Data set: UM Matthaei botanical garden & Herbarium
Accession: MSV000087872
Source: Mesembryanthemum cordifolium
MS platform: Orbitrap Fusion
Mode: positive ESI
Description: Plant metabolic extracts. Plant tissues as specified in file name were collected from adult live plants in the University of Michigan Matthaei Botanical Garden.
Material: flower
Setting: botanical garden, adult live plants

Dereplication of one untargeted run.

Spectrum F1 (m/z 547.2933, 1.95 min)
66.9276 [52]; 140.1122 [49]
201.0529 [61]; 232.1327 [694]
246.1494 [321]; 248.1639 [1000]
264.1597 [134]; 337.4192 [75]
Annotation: No annotation.

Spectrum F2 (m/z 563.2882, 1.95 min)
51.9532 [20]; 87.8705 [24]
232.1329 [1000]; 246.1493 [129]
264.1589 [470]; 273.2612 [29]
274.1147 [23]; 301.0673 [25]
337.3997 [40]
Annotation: Unassigned.

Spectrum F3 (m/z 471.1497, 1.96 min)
85.0289 [52] C4H5O2+; 97.0288 [60] C5H5O2+
115.0387 [23]; 137.0597 [47] C8H9O2+
177.0544 [1000] C10H9O3+; 231.0647 [335] C13H11O4+
273.0753 [24]; 291.0857 [560] C15H15O6+
309.0957 [33]; 337.4126 [39]
352.3433 [22]
Annotation: Composition C21H27O12+; not identified further. (p = 0.93)

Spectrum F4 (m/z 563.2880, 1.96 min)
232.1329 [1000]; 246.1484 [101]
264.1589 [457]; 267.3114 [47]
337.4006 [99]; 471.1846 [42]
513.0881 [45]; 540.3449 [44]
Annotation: Unassigned.

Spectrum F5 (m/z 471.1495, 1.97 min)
69.0342 [21]; 85.0293 [64] C4H5O2+
97.0288 [51] C5H5O2+; 121.0996 [22]
137.0601 [24]; 145.0285 [39]
177.0544 [1000] C10H9O3+; 179.8551 [21]
231.0650 [320] C13H11O4+; 291.0858 [573] C15H15O6+
291.1168 [40]; 309.0969 [31]
320.6612 [22]; 337.3923 [38]
Annotation: Composition C21H27O12+; not identified further. (p = 0.93)

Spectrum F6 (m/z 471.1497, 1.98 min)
69.0338 [36]; 85.0287 [32]
97.0285 [39]; 127.8328 [33]
145.0287 [33]; 145.0499 [29]
177.0544 [1000] C10H9O3+; 211.0262 [31]
231.0650 [341] C13H11O4+; 273.0754 [34]
291.0865 [522] C15H15O6+; 337.4066 [66]
361.4212 [37]
Annotation: Composition C21H27O12+; not identified further. (p = 0.93)

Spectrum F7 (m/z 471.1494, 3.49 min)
85.0288 [48] C4H5O2+; 97.0290 [43] C5H5O2+
127.0387 [22]; 137.0595 [31]
145.0282 [38]; 177.0544 [1000] C10H9O3+
231.0648 [324] C13H11O4+; 273.0764 [27]
291.0858 [470] C15H15O6+
Annotation: Composition C21H27O12+; not identified further. (p = 0.93)

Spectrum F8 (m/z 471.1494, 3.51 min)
85.0287 [45] C4H5O2+; 97.0288 [41] C5H5O2+
127.0388 [22]; 137.0596 [30]
145.0279 [25]; 177.0544 [1000] C10H9O3+
231.0649 [316] C13H11O4+; 273.0752 [21]
291.0858 [441] C15H15O6+; 309.0963 [26]
Annotation: Composition C21H27O12+; not identified further. (p = 0.93)

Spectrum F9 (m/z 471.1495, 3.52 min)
85.0289 [57] C4H5O2+; 97.0286 [54] C5H5O2+
127.0389 [22]; 137.0596 [43] C8H9O2+
145.0282 [29]; 145.0492 [23]
177.0543 [1000] C10H9O3+; 231.0648 [324] C13H11O4+
273.0755 [21]; 291.0858 [504] C15H15O6+
309.0963 [34]
Annotation: Composition C21H27O12+; not identified further. (p = 0.93)

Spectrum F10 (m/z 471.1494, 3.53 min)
85.0288 [66] C4H5O2+; 97.0288 [57] C5H5O2+
127.0388 [26]; 137.0595 [44] C8H9O2+
145.0280 [31]; 145.0489 [22]
177.0544 [1000] C10H9O3+; 231.0649 [343] C13H11O4+
273.0765 [23]; 291.0858 [544] C15H15O6+
309.0955 [28]
Annotation: Composition C21H27O12+; not identified further. (p = 0.93)

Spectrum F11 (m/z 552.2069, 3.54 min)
85.0290 [232] C4H5O2+; 97.0289 [76] C5H5O2+
105.0701 [288] C8H9+; 109.0289 [21]
113.0233 [32]; 127.0388 [93] C6H7O3+
131.0338 [21]; 141.0181 [351] C6H5O4+
145.0495 [80] C6H9O4+; 159.0287 [56] C6H7O5+
214.1223 [1000] C14H16NO+; 337.3625 [28]
376.1739 [199]
Annotation: C26H34NO12+; most likely C26H33NO12 as [M+H]+. No structure assigned. Likely class: Organooxygen compounds. (p = 0.95)

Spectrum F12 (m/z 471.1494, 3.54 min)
85.0289 [53] C4H5O2+; 97.0287 [67] C5H5O2+
127.0387 [38]; 137.0597 [46] C8H9O2+
145.0281 [26]; 145.0491 [27]
177.0544 [1000] C10H9O3+; 231.0650 [389] C13H11O4+
273.0756 [23]; 291.0857 [534] C15H15O6+
300.3247 [23]; 309.0957 [28]
337.3307 [30]; 337.3670 [36]
372.2180 [24]
Annotation: Composition C21H27O12+; not identified further. (p = 0.93)

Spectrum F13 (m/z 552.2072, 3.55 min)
73.0289 [22]; 85.0288 [200] C4H5O2+
97.0287 [63] C5H5O2+; 103.0393 [21]
105.0700 [321] C8H9+; 127.0390 [86] C6H7O3+
131.0339 [27]; 141.0181 [403] C6H5O4+
145.0492 [117] C6H9O4+; 159.0287 [66] C6H7O5+
214.1222 [1000] C14H16NO+; 376.1749 [253] C20H26NO6+
552.2073 [25] C26H34NO12+ (precursor)
Annotation: C26H34NO12+; most likely C26H33NO12 as [M+H]+. No structure assigned. Likely class: Organooxygen compounds. (p = 0.95)

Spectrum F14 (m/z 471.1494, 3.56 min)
85.0288 [52] C4H5O2+; 88.9605 [40]
97.0290 [62] C5H5O2+; 98.9491 [49]
137.0601 [55] C8H9O2+; 177.0544 [1000] C10H9O3+
220.9661 [48]; 231.0645 [291] C13H11O4+
273.0751 [43] C15H13O5+; 291.0857 [390] C15H15O6+
309.0950 [55]; 337.3344 [102]
337.3696 [67]; 347.3241 [48]
388.7691 [45]
Annotation: Composition C21H27O12+; not identified further. (p = 0.93)

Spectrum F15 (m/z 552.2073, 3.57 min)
85.0289 [204] C4H5O2+; 97.0288 [85] C5H5O2+
105.0700 [245] C8H9+; 109.0280 [24]
113.0239 [35]; 127.0387 [107] C6H7O3+
131.0341 [21]; 141.0181 [382] C6H5O4+
145.0491 [137] C6H9O4+; 159.0286 [42] C6H7O5+
214.1223 [1000] C14H16NO+; 337.3374 [26]
337.3739 [36]; 376.1748 [218] C20H26NO6+
404.1059 [23]; 552.2058 [36] C26H34NO12+ (precursor)
Annotation: C26H34NO12+; most likely C26H33NO12 as [M+H]+. No structure assigned. Likely class: Organooxygen compounds. (p = 0.95)

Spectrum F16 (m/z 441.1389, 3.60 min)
85.0290 [51] C4H5O2+; 97.0289 [56] C5H5O2+
127.0387 [51] C6H7O3+; 145.0494 [21]
147.0439 [1000] C9H7O2+; 201.0542 [300] C12H9O3+
261.0754 [457] C14H13O5+; 269.0713 [20]
279.0854 [30]; 337.3579 [42]
354.0638 [25]; 381.1198 [23]
Annotation: Tentative composition C20H25O11+. (p = 0.83)

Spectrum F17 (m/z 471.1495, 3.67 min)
85.0287 [47] C4H5O2+; 97.0288 [61] C5H5O2+
137.0598 [26]; 145.0280 [36]
177.0544 [1000] C10H9O3+; 231.0647 [332] C13H11O4+
291.0858 [471] C15H15O6+; 307.3088 [21]
337.2771 [22]; 337.3151 [41]
405.7701 [21]; 427.4286 [25]
471.1498 [24] C21H27O12+ (precursor)
Annotation: Composition C21H27O12+; not identified further. (p = 0.93)

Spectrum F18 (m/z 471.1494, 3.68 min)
85.0288 [59] C4H5O2+; 97.0287 [50] C5H5O2+
127.0388 [21]; 137.0595 [33]
145.0283 [31]; 177.0544 [1000] C10H9O3+
231.0648 [301] C13H11O4+; 273.0758 [21]
291.0859 [456] C15H15O6+; 309.0959 [29]
Annotation: Composition C21H27O12+; not identified further. (p = 0.93)
